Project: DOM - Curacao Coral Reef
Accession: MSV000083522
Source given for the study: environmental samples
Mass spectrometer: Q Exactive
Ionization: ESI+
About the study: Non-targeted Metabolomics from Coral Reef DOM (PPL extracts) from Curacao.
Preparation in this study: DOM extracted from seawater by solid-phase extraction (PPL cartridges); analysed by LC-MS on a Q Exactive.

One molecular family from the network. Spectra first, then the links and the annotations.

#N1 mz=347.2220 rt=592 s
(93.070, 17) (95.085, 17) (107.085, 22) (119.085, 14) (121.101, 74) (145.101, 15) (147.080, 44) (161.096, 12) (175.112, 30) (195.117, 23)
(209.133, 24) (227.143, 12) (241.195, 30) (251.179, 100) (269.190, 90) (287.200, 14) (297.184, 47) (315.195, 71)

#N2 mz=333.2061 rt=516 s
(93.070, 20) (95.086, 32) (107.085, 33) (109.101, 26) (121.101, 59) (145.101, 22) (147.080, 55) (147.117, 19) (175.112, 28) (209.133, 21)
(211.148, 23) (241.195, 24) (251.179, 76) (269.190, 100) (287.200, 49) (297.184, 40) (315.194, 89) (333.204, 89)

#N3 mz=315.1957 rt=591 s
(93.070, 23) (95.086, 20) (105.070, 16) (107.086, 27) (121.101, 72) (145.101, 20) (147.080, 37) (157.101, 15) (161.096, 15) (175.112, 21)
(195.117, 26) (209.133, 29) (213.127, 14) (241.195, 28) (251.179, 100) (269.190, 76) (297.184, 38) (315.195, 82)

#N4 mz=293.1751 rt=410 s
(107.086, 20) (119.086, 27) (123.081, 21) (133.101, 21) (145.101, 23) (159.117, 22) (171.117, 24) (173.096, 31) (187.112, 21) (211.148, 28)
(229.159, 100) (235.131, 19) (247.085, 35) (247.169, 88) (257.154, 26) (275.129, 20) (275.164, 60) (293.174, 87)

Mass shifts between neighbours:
N2 to N1: +14.016, +CH2
N3 to N2: +18.010, +H2O
N4 to N2: +40.031, +C3H4

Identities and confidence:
N2: Losses: H2O (water) to 315.194. Formula C20H28O4, ion [M+H]+. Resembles 7beta,18-Dihydroxykaurenolide (C=C1CC23CC1CCC2C1(C)CCCC2(CO)C(=O)OC(C21)C3O) but not peak for peak; possibly an isomer. Ambiguous: C=C1CCC2C(C)(CO)C(O)CCC2(C)C1C=CC1=CCOC1=O fits too.
N1: C21H31O4+; most likely C21H30O4 as [M+H]+. No structure assigned.
N3: Composition C20H27O3+; not identified further. May be an in-source fragment of N1.
N4: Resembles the [M+H]+ spectrum of parthenolide (C=C1C(=O)OC2C1CCC(C)=CCCC1(C)OC21, m/z 249.1485); the precursor differs by +C2H4O. That gives C17H24O4 ([M+H]+). The link is tentative.
